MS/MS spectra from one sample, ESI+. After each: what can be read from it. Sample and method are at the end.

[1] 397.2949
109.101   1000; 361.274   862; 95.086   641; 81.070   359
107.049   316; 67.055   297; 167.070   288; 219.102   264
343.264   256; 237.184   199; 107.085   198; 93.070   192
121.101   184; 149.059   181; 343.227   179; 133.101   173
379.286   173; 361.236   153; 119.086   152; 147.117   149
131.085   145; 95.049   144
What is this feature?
Ion formula C23H41O5+; adduct and structure open. (p = 1.00). Retention 247 s.
Peak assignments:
67.055: C5H7+
81.070: C6H9+
93.070: C7H9+
95.049: C6H7O+
95.086: C7H11+
107.049: C7H7O+
107.085: C8H11+
109.101: C8H13+
119.086: C9H11+
149.059: C9H9O2+
167.070: C9H11O3+
237.184: C15H25O2+
361.274: C23H37O3+ (loss of 2 H2O)

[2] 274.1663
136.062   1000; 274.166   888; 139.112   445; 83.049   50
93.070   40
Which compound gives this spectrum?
C14H20N5O+; most likely C14H19N5O as [M+H]+. No structure assigned. (p = 0.95). Retention 202 s.
Peak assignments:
83.049: C5H7O+
93.070: C7H9+
136.062: C5H6N5+
139.112: C9H15O+
274.166: C14H20N5O+ (precursor)

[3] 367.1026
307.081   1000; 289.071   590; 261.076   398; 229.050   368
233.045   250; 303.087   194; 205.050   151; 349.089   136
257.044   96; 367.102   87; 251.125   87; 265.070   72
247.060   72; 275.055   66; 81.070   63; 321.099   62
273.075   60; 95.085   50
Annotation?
C17H19O9+; most likely C17H18O9 as [M+H]+. No structure assigned. (p = 0.87). Retention 213 s.
Peak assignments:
81.070: C6H9+
95.085: C7H11+
205.050: C11H9O4+
229.050: C13H9O4+
233.045: C12H9O5+
247.060: C13H11O5+
257.044: C14H9O5+
261.076: C14H13O5+
265.070: C13H13O6+
273.075: C15H13O5+ (loss of C2H6O4)
275.055: C14H11O6+ (loss of C3H8O3)
289.071: C15H13O6+ (loss of C2H6O3)
303.087: C16H15O6+ (loss of CH2O2 + H2O)
307.081: C15H15O7+ (loss of C2H4O2)
367.102: C17H19O9+ (precursor)

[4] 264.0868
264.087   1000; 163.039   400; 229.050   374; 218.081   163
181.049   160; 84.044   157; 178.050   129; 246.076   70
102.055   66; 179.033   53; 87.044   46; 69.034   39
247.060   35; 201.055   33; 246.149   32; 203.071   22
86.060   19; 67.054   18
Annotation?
Ion formula C13H14NO5+; adduct and structure open. (p = 0.99). Retention 203 s.
Peak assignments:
67.054: C5H7+
69.034: C4H5O+
84.044: C4H6NO+
86.060: C4H8NO+
87.044: C4H7O2+
102.055: C4H8NO2+
163.039: C9H7O3+
178.050: C9H8NO3+ (loss of C4H6O2)
179.033: C9H7O4+ (loss of C4H7NO)
181.049: C9H9O4+ (loss of C4H5NO)
201.055: C12H9O3+ (loss of CH5NO2)
203.071: C12H11O3+ (loss of CH3NO2)
218.081: C12H12NO3+ (loss of CH2O2)
229.050: C13H9O4+ (loss of H2O + NH3)
246.076: C13H12NO4+ (loss of H2O)
247.060: C13H11O5+ (loss of NH3)
264.087: C13H14NO5+ (precursor)

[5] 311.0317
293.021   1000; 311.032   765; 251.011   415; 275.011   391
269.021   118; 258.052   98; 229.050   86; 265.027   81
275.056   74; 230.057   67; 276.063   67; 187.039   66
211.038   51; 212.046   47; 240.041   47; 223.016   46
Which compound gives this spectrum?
C14H12ClO6+; most likely C14H11ClO6 as [M+H]+. No structure assigned. (p = 0.96). Retention 217 s.
Peak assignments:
187.039: C11H7O3+
211.038: C13H7O3+ (loss of CH5ClO3)
223.016: C11H8ClO3+ (loss of C3H4O3)
229.050: C13H9O4+ (loss of CH3ClO2)
251.011: C12H8ClO4+ (loss of C2H4O2)
265.027: C13H10ClO4+ (loss of CH2O2)
269.021: C12H10ClO5+ (loss of C2H2O)
275.011: C14H8ClO4+ (loss of 2 H2O)
275.056: C14H11O6+ (loss of HCl)
293.021: C14H10ClO5+ (loss of H2O)
311.032: C14H12ClO6+ (precursor)

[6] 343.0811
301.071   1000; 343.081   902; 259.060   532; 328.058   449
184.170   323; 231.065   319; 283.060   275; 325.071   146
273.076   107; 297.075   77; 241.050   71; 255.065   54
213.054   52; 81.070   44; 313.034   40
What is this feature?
C18H15O7+; most likely C18H14O7 as [M+H]+. No structure assigned. (p = 0.95). Retention 237 s.
Structure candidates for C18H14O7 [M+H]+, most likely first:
CC(=O)C1=C(O)C=C2Oc3c4c(c(C)c(O)c3C2(C)C1=O)OCC4=O 0.08
CC(=O)c1c(Cc2cc(O)cc(=O)o2)cc2cc(O)cc(O)c2c1O 0.06
O=C1CC(O)Cc2c1c(O)c1c(O)c3c(cc1c2O)OC1OC=CC31 0.03
something else 0.83
Peak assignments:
81.070: C6H9+
213.054: C13H9O3+
231.065: C13H11O4+
241.050: C14H9O4+
255.065: C15H11O4+ (loss of C3H4O3)
259.060: C14H11O5+ (loss of C4H4O2)
273.076: C15H13O5+ (loss of C3H2O2)
283.060: C16H11O5+ (loss of C2H4O2)
297.075: C17H13O5+ (loss of CH2O2)
301.071: C16H13O6+ (loss of C2H2O)
313.034: C16H9O7+ (loss of C2H6)
325.071: C18H13O6+ (loss of H2O)
328.058: C17H12O7+•
343.081: C18H15O7+ (precursor)

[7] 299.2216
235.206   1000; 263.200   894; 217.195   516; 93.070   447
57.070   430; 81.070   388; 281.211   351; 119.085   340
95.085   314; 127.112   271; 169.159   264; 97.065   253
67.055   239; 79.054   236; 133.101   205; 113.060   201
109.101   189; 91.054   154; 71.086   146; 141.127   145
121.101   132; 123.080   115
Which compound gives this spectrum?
Ion formula C17H31O4+; adduct and structure open. (p = 1.00). Retention 238 s.
Peak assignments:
57.070: C4H9+
67.055: C5H7+
71.086: C5H11+
79.054: C6H7+
81.070: C6H9+
91.054: C7H7+
93.070: C7H9+
95.085: C7H11+
97.065: C6H9O+
109.101: C8H13+
113.060: C6H9O2+
119.085: C9H11+
123.080: C8H11O+
127.112: C8H15O+
141.127: C9H17O+
169.159: C11H21O+
217.195: C16H25+ (loss of CH6O4)
235.206: C16H27O+ (loss of CH2O2 + H2O)
263.200: C17H27O2+ (loss of 2 H2O)
281.211: C17H29O3+ (loss of H2O)

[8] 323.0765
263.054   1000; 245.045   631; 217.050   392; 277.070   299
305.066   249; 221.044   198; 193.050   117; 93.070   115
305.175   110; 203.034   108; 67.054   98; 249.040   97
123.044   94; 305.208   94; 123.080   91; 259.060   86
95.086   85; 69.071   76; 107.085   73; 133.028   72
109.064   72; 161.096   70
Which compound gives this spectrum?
C15H15O8+; most likely C15H14O8 as [M+H]+. No structure assigned. (p = 0.92). Retention 219 s.
Peak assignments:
67.054: C5H7+
69.071: C5H9+
93.070: C7H9+
95.086: C7H11+
107.085: C8H11+
109.064: C7H9O+
123.044: C7H7O2+
123.080: C8H11O+
133.028: C8H5O2+
161.096: C11H13O+
193.050: C10H9O4+
203.034: C11H7O4+
217.050: C12H9O4+
221.044: C11H9O5+
245.045: C13H9O5+ (loss of C2H6O3)
259.060: C14H11O5+ (loss of CH2O2 + H2O)
263.054: C13H11O6+ (loss of C2H4O2)
277.070: C14H13O6+ (loss of CH2O2)
305.066: C15H13O7+ (loss of H2O)

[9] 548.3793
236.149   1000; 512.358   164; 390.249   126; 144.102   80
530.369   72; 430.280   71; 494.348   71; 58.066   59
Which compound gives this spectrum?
C28H54NO9+; most likely C28H53NO9 as [M+H]+. No structure assigned. (p = 0.96). Retention 232 s.
Peak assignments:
58.066: C3H8N+
144.102: C7H14NO2+
236.149: C10H22NO5+
390.249: C19H36NO7+
430.280: C22H40NO7+
494.348: C28H48NO6+ (loss of 3 H2O)
512.358: C28H50NO7+ (loss of 2 H2O)
530.369: C28H52NO8+ (loss of H2O)

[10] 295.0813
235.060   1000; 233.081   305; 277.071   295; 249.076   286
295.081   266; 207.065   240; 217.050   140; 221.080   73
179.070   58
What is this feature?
Ion formula C14H15O7+; adduct and structure open. (p = 1.00). Retention 225 s.
Peak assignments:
179.070: C10H11O3+
207.065: C11H11O4+ (loss of C3H4O3)
217.050: C12H9O4+ (loss of C2H6O3)
221.080: C12H13O4+ (loss of C2H2O3)
233.081: C13H13O4+ (loss of CH2O3)
235.060: C12H11O5+ (loss of C2H4O2)
249.076: C13H13O5+ (loss of CH2O2)
277.071: C14H13O6+ (loss of H2O)
295.081: C14H15O7+ (precursor)

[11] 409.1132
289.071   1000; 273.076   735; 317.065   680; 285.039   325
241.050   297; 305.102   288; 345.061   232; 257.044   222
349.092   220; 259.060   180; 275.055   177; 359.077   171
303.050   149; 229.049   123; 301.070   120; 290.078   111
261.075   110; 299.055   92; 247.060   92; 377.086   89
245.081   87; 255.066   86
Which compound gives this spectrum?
C19H21O10+; most likely C19H20O10 as [M+H]+. No structure assigned. (p = 0.95). Retention 210 s.
Peak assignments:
229.049: C13H9O4+
241.050: C14H9O4+
245.081: C14H13O4+
247.060: C13H11O5+
257.044: C14H9O5+
259.060: C14H11O5+
261.075: C14H13O5+
273.076: C15H13O5+
275.055: C14H11O6+
289.071: C15H13O6+
290.078: C15H14O6+•
299.055: C16H11O6+
301.070: C16H13O6+
303.050: C15H11O7+
305.102: C16H17O6+
317.065: C16H13O7+ (loss of C3H8O3)
345.061: C17H13O8+ (loss of C2H8O2)
349.092: C17H17O8+ (loss of C2H4O2)
377.086: C18H17O9+ (loss of CH4O)

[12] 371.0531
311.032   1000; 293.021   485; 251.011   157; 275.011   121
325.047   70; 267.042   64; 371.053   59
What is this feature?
C16H16ClO8+; most likely C16H15ClO8 as [M+H]+. No structure assigned. (p = 0.92). Retention 214 s.
Peak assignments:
251.011: C12H8ClO4+
267.042: C13H12ClO4+
275.011: C14H8ClO4+ (loss of C2H8O4)
293.021: C14H10ClO5+ (loss of C2H6O3)
311.032: C14H12ClO6+ (loss of C2H4O2)
325.047: C15H14ClO6+ (loss of CH2O2)
371.053: C16H16ClO8+ (precursor)

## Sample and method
Source given for the study: environmental samples
MS platform: Q Exactive
Method: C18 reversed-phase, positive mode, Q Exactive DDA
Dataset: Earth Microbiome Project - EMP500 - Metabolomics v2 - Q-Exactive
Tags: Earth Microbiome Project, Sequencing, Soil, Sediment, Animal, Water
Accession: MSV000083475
